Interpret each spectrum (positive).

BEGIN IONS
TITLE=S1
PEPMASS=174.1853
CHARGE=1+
86.060 1
96.044 1
97.065 1
100.039 1
100.112 4 C6H14N+ (C4H10O lost)
110.061 1
114.055 2
114.091 1
114.128 1 C7H16N+ (C3H8O lost)
115.076 1
118.123 10 C6H16NO+ (C4H8 lost)
128.071 2
132.066 2
142.050 1
146.060 1
156.066 1
156.102 1
156.138 2
156.175 2 C10H22N+ (H2O lost)
174.185 100 C10H24NO+ (precursor)
END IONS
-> Likely formula C10H23NO ([M+H]+, ion C10H24NO+). It comes off at 1.0 min.
Candidates for C10H23NO [M+H]+, with the chance of each: 2-(dibutylamino)ethanol, CCCCN(CCO)CCCC (0.12) | not listed (0.88)

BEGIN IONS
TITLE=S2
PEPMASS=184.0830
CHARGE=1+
110.035 4 C4H4N3O+ (C2H6N2O lost)
110.060 4
124.076 6
125.060 3
128.045 5 C4H6N3O2+ (C2H4N2 lost)
135.030 9 C5H3N4O+ (CH7NO lost)
142.050 5
142.061 5 C5H8N3O2+ (CH2N2 lost)
142.086 5
152.057 100 C5H6N5O+ (CH4O lost)
153.041 62 C5H5N4O2+ (CH5N lost)
166.085 4
167.057 10 C6H7N4O2+ (NH3 lost)
170.067 89 C5H8N5O2+ (CH2 lost)
184.083 54 C6H10N5O2+ (precursor)
END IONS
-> Likely formula C6H9N5O2 ([M+H]+, ion C6H10N5O2+). It comes off at 1.1 min.

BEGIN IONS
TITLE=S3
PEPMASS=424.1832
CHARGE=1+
87.055 17 C3H7N2O+
115.050 25 C4H7N2O2+
120.081 48 C8H10N+
133.061 7 C4H9N2O3+
144.081 5 C10H10N+
162.092 12 C10H12NO+
177.103 6 C10H13N2O+
190.083 18 C6H12N3O4+
205.098 4
207.113 100 C11H15N2O2+
235.108 21 C12H15N2O3+
292.130 7 C14H18N3O4+
389.131 3
406.113 5
406.165 3
407.104 3
407.151 4
END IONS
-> Likely formula C18H25N5O7 ([M+H]+, ion C18H26N5O7+). Likely class: Polypeptides. It comes off at 2.0 min.
Candidates for C18H25N5O7 [M+H]+, with the chance of each: NC(CO)C(=O)NC(Cc1ccccc1)C(=O)NCC(=O)NCC(=O)NCC(=O)O (in silico) (0.17) | not listed (0.83)

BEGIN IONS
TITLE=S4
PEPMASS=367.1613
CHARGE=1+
87.055 10 C3H7N2O+
120.081 49 C8H10N+
133.061 4
144.081 6 C10H10N+
162.091 14 C10H12NO+
177.103 5 C10H13N2O+
207.113 100 C11H15N2O2+
235.108 17 C12H15N2O3+
349.101 6
349.141 8
350.129 4
END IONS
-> Likely formula C16H22N4O6 ([M+H]+, ion C16H23N4O6+). Likely class: Polypeptides. It comes off at 2.1 min.

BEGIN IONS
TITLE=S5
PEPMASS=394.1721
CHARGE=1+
95.049 4
97.065 3
109.065 4
111.044 4
114.091 35 C6H12NO+
115.050 6 C4H7N2O2+
120.081 100 C8H10N+
125.060 3
127.050 6 C5H7N2O2+
130.159 6
137.060 3
153.055 3
163.076 4
172.072 4 C6H10N3O3+
177.103 20 C10H13N2O+
205.097 8 C11H13N2O2+
223.108 9 C11H15N2O3+
262.119 4 C13H16N3O3+
273.131 4
280.129 6 C13H18N3O4+
281.150 7 C14H21N2O4+
291.145 15 C14H19N4O3+
313.090 7
315.135 3
323.114 4 C17H15N4O3+ (H9NO3 lost)
330.136 4
331.130 6
341.085 4
341.122 4
348.150 3
349.138 4
358.095 4
358.135 4
376.106 6
376.147 19
377.131 13
END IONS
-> Likely formula C17H23N5O6 ([M+H]+, ion C17H24N5O6+). Likely class: Polypeptides. It comes off at 2.5 min.
Candidates for C17H23N5O6 [M+H]+, with the chance of each: NCC(=O)NCC(=O)NCC(=O)NC(Cc1ccccc1)C(=O)NCC(=O)O (in silico) (0.22) | not listed (0.78)

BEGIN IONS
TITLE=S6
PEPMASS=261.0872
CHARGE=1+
81.070 1
93.070 1
105.070 1
107.086 1
109.065 1 C7H9O+
114.092 1
123.080 1
155.070 1
201.066 15 C11H9N2O2+ (C2H4O2 lost)
202.074 12 C11H10N2O2+•
208.105 1
215.104 1
216.102 1
226.116 1
229.061 2 C12H9N2O3+ (CH4O lost)
261.087 100 C13H13N2O4+ (precursor)
END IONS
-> Best ion formula, uncertain: C13H13N2O4+. It comes off at 3.7 min.

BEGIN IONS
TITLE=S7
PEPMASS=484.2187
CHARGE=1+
120.081 100 C8H10N+
159.080 6 C11H11O+
177.103 35 C10H13N2O+
201.091 5 C13H13O2+
205.098 34 C11H13N2O2+
223.109 18
253.123 5 C17H17O2+
262.119 26 C13H16N3O3+
295.133 6 C19H19O3+
297.112 6 C18H17O4+
311.128 7 C19H19O4+
325.108 5 C19H17O5+
329.139 6 C19H21O5+
339.123 8 C20H19O5+
339.160 6
341.139 6 C20H21O5+
343.119 5 C19H19O6+
343.155 6 C20H23O5+
357.134 10
367.117 5 C21H19O6+
367.157 8
375.146 7 C21H19N4O3+
381.193 16 C21H25N4O3+
385.124 14
385.172 10
389.123 6
403.135 15
403.178 9 C23H23N4O3+ (CH7NO3 lost)
413.121 10
413.169 11 C20H23N5O5+•
421.151 11 C22H21N4O5+ (C2H9NO lost)
431.123 15
431.183 12
449.136 20
449.188 10
467.154 13
END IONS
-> Likely formula C24H29N5O6 ([M+H]+, ion C24H30N5O6+). Likely class: Polypeptides. It comes off at 4.3 min.

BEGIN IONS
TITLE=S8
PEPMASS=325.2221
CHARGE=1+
75.044 81 C3H7O2+
81.070 15 C6H9+
85.065 12 C5H9O+
87.044 10 C4H7O2+
89.060 19 C4H9O2+
95.049 9 C6H7O+
97.065 34 C6H9O+
99.080 37 C6H11O+
103.039 11 C4H7O3+
109.065 10 C7H9O+
113.060 34 C6H9O2+
115.075 69 C6H11O2+
117.091 12 C6H13O2+
119.086 10 C9H11+
133.086 100 C6H13O3+
143.107 12 C8H15O2+
149.096 9 C10H13O+
159.080 10 C11H11O+
173.096 12 C12H13O+
173.117 30 C9H17O3+
187.112 10
191.128 32 C9H19O4+
201.091 11
215.107 14
233.117 10
243.102 10
243.138 12
261.113 19
261.149 10
289.108 12
289.144 16
307.120 20
307.158 14
308.115 13
308.151 17
325.221 21 C15H33O7+ (precursor)
END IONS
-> Likely formula C15H32O7 ([M+H]+, ion C15H33O7+). It comes off at 4.4 min.

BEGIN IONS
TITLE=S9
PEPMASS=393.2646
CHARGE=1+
81.070 10 C6H9+
85.065 4 C5H9O+
87.044 15 C4H7O2+
89.060 100
99.081 15 C6H11O+
133.086 65
143.107 6 C8H15O2+
151.096 3
177.112 14
187.133 4 C10H19O3+
195.122 3
239.148 4
283.174 5
327.202 3
371.228 3
375.185 3
END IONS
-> C23H37O5+ fits the precursor and fragments; [M+H]+ of C23H36O5. Structure not assigned. It comes off at 5.9 min.

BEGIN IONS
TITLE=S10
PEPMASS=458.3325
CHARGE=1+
75.044 63 C3H7O2+
81.070 6 C6H9+
83.049 6 C5H7O+
85.065 6 C5H9O+
89.060 9 C4H9O2+
91.039 6 C3H7O3+
97.065 24 C6H9O+
99.044 6 C5H7O2+
99.081 21 C6H11O+
103.039 8 C4H7O3+
103.075 6 C5H11O2+
109.065 8 C7H9O+
113.060 27 C6H9O2+
115.075 60 C6H11O2+
117.091 34 C6H13O2+
133.086 100 C6H13O3+
135.081 6 C9H11O+
165.091 6 C10H13O2+
173.117 56 C9H17O3+
175.132 8 C9H19O3+
177.091 6 C11H13O2+
191.128 48 C9H19O4+
249.170 21 C12H25O5+
307.211 11
341.175 6
359.149 10
377.157 13
377.197 6
387.143 6
387.181 6
395.171 8
405.148 11
405.199 8
423.158 15
423.206 7
441.306 34 C21H45O9+ (NH3 lost)
END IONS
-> Likely formula C21H44O9 ([M+NH4]+, ion C21H48NO9+). It comes off at 5.9 min.

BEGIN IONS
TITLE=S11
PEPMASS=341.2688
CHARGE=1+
81.070 24 C6H9+
85.065 11 C5H9O+
93.010 24
93.070 15 C7H9+
95.007 15
95.086 29 C7H11+
105.070 35 C8H9+
107.086 98 C8H11+
109.101 19 C8H13+
113.096 16 C7H13O+
119.086 33 C9H11+
121.101 31 C9H13+
123.080 12 C8H11O+
123.117 14 C9H15+
125.096 34 C8H13O+
133.101 15 C10H13+
135.081 12 C9H11O+
135.117 13 C10H15+
137.036 12
145.101 11 C11H13+
147.117 52 C11H15+
149.132 16 C11H17+
159.117 21 C12H15+
161.132 63 C12H17+
163.148 45 C12H19+
165.128 70 C11H17O+
173.132 16 C13H17+
179.143 34 C12H19O+
183.138 100 C11H19O2+
199.148 11
229.195 14 C17H25+
269.227 23 C20H29+ (H8O4 lost)
287.237 60 C20H31O+ (3 H2O lost)
305.248 28 C20H33O2+ (2 H2O lost)
323.258 14 C20H35O3+ (H2O lost)
324.153 10
END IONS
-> Likely formula C20H36O4 ([M+H]+, ion C20H37O4+). It comes off at 6.5 min.

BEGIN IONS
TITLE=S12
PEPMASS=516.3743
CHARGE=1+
75.044 62 C3H7O2+
79.054 7 C6H7+
83.049 7 C5H7O+
85.065 10 C5H9O+
87.044 9 C4H7O2+
89.060 24 C4H9O2+
91.039 7 C3H7O3+
93.070 7 C7H9+
95.049 10 C6H7O+
95.086 7 C7H11+
97.065 23 C6H9O+
99.044 19 C5H7O2+
99.080 23 C6H11O+
103.075 12 C5H11O2+
107.086 7 C8H11+
109.065 8 C7H9O+
109.101 8 C8H13+
113.060 33 C6H9O2+
115.075 84 C6H11O2+
117.091 38 C6H13O2+
119.085 9 C9H11+
123.080 9 C8H11O+
131.070 9 C6H11O3+
133.086 100 C6H13O3+
135.080 8 C9H11O+
137.096 7 C9H13O+
149.096 10 C10H13O+
167.107 7 C10H15O2+
173.118 56 C9H17O3+
175.133 9 C9H19O3+
191.128 51 C9H19O4+
231.160 10 C12H23O4+
249.170 27 C12H25O5+
307.211 15
365.253 6
499.348 21 C24H51O10+ (NH3 lost)
END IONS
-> Likely formula C24H50O10 ([M+NH4]+, ion C24H54NO10+). It comes off at 6.6 min.

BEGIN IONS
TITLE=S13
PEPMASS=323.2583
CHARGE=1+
81.070 35 C6H9+
85.065 41 C5H9O+
93.070 24 C7H9+
95.049 11 C6H7O+
95.086 53 C7H11+
105.070 35 C8H9+
107.086 100 C8H11+
109.101 36 C8H13+
113.096 17 C7H13O+
119.086 71 C9H11+
121.101 43 C9H13+
123.081 26 C8H11O+
123.117 16 C9H15+
125.096 48 C8H13O+
133.101 31 C10H13+
135.080 31 C9H11O+
135.117 22 C10H15+
145.101 16 C11H13+
147.117 47 C11H15+
149.132 14 C11H17+
159.117 33 C12H15+
161.133 68 C12H17+
163.148 34 C12H19+
165.128 39 C11H17O+
171.117 20 C13H15+
173.133 30 C13H17+
175.148 18 C13H19+
183.138 27 C11H19O2+
185.133 13
213.164 14
229.196 16 C17H25+ (C3H10O3 lost)
269.227 19 C20H29+ (3 H2O lost)
287.165 11
287.237 30 C20H31O+ (2 H2O lost)
305.176 13
305.244 18
END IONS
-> The ion is C20H35O3+. It comes off at 7.6 min.

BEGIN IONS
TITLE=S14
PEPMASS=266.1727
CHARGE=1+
75.100 4
95.049 4 C6H7O+
99.044 5 C5H7O2+
107.086 4 C8H11+
115.112 6 C7H15O+
119.049 11 C8H7O+
133.101 21 C10H13+
135.081 4 C9H11O+
145.101 6 C11H13+
149.060 8
149.097 4
151.112 4 C10H15O+
161.096 5 C11H13O+
163.112 8 C11H15O+
173.154 9 C10H21O2+ (C3H4NNaO lost)
175.076 9
175.112 97 C12H15O+ (CH10NNaO2 lost)
185.132 5
189.091 5
189.128 9 C13H17O+ (H8NNaO2 lost)
190.132 4
191.107 6
203.107 11
203.143 41
213.128 5
221.118 4
231.101 4
231.138 28
231.174 13
234.157 4
248.133 5
248.170 8
249.112 18
249.149 18
249.206 4
266.172 100 C13H25NNaO3+ (precursor)
END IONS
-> Likely formula C13H25NO3 ([M+Na]+, ion C13H25NNaO3+). Likely class: Fatty Acyls. Another ion of the same compound would help confirm this. It comes off at 8.4 min.

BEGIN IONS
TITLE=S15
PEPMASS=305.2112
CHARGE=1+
81.070 15 C6H9+
85.065 24
93.070 26 C7H9+
95.086 31 C7H11+
105.070 19 C8H9+
107.086 34 C8H11+
109.065 17 C7H9O+
109.101 21 C8H13+
119.086 32 C9H11+
121.065 24 C8H9O+
121.101 26 C9H13+
123.080 13 C8H11O+
125.096 14 C8H13O+
133.101 27 C10H13+
135.081 16 C9H11O+
135.117 14 C10H15+
143.086 19 C11H11+
145.101 22 C11H13+
147.117 17 C11H15+
157.101 19 C12H13+
159.117 21 C12H15+
161.096 47 C11H13O+
163.112 13 C11H15O+
171.117 27 C13H15+
173.133 15
185.132 20 C14H17+
201.164 13
204.097 14
217.159 14 C15H21O+ (C4H8O2 lost)
227.179 21
229.159 21 C16H21O+ (C3H8O2 lost)
245.190 28
269.190 35 C19H25O+ (2 H2O lost)
287.165 19
287.201 100 C19H27O2+ (H2O lost)
305.211 23 C19H29O3+ (precursor)
END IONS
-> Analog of nandrolone (CC12CCC3C4=C(CCC3C1CCC2O)CC(=O)CC4); mass difference +30.0106, +CH2O. Ion C19H29O3+, neutral C19H28O3. The link is tentative. It comes off at 8.5 min.

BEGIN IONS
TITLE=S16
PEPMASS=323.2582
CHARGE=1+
81.070 38 C6H9+
85.065 20 C5H9O+
93.070 21 C7H9+
95.086 44 C7H11+
105.070 30 C8H9+
107.086 100 C8H11+
109.065 21 C7H9O+
109.101 32 C8H13+
113.096 15 C7H13O+
119.086 67 C9H11+
121.101 45 C9H13+
123.081 26 C8H11O+
123.117 16 C9H15+
125.096 44 C8H13O+
133.101 34 C10H13+
135.081 23 C9H11O+
135.117 22 C10H15+
145.101 17 C11H13+
147.117 47 C11H15+
149.133 13 C11H17+
157.102 13 C12H13+
159.117 37 C12H15+
161.133 62 C12H17+
163.148 31 C12H19+
165.128 40 C11H17O+
171.117 16 C13H15+
173.132 28 C13H17+
183.138 25 C11H19O2+
199.148 16
229.195 15 C17H25+ (C3H10O3 lost)
231.120 26
249.130 14
269.227 16 C20H29+ (3 H2O lost)
287.202 33
287.238 25 C20H31O+ (2 H2O lost)
305.195 25
END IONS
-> The ion is C20H35O3+. It comes off at 8.7 min.

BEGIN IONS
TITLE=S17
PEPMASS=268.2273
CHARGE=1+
79.054 3 C6H7+
81.070 13 C6H9+
83.086 1
84.081 2 C5H10N+
95.086 20 C7H11+
96.081 25 C6H10N+
98.097 21 C6H12N+
109.101 1
114.091 36 C6H12NO+
123.081 19 C8H11O+
126.091 35 C7H12NO+
137.096 2 C9H13O+
137.132 2 C10H17+
152.107 3 C9H14NO+
155.143 3 C10H19O+
177.091 1
191.084 1
191.107 2
205.159 1
219.138 1
233.154 3
236.165 34
240.233 4 C15H30NO+ (CO lost)
250.183 2
250.217 11 C16H28NO+ (H2O lost)
251.164 3
268.229 100 C16H30NO2+ (precursor)
END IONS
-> The ion is C16H30NO2+. It comes off at 9.0 min.

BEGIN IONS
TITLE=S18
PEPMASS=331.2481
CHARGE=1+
79.054 15 C6H7+
81.070 35 C6H9+
85.065 14 C5H9O+
85.101 45 C6H13+
93.070 30 C7H9+
95.086 59 C7H11+
99.044 15 C5H7O2+
105.070 28 C8H9+
107.086 36 C8H11+
109.065 17 C7H9O+
109.101 22 C8H13+
113.096 50 C7H13O+
119.086 24 C9H11+
121.065 16 C8H9O+
121.101 52 C9H13+
123.080 16 C8H11O+
123.117 15 C9H15+
125.096 16 C8H13O+
133.101 19 C10H13+
139.112 29 C9H15O+
145.102 14 C11H13+
147.117 29 C11H15+
149.096 17 C10H13O+
155.106 16 C9H15O2+
157.101 15 C12H13+
157.122 16 C9H17O2+
161.096 22 C11H13O+
165.128 28 C11H17O+
167.106 18 C10H15O2+
171.117 24 C13H15+
175.112 16 C12H15O+
185.118 29 C10H17O3+
203.107 17
277.216 63 C18H29O2+ (3 H2O lost)
295.227 100 C18H31O3+ (2 H2O lost)
313.180 47
END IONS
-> Likely formula C18H34O5 ([M+H]+, ion C18H35O5+). It comes off at 9.2 min.

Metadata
Source given for the study: environmental samples
MS platform: Q Exactive
Study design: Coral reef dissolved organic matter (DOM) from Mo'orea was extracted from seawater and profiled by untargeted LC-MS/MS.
Method: Q Exactive LC-MS/MS, PPL extract
Material: seawater DOM (PPL extract)
Setting: coral reef, Mo'orea
Study: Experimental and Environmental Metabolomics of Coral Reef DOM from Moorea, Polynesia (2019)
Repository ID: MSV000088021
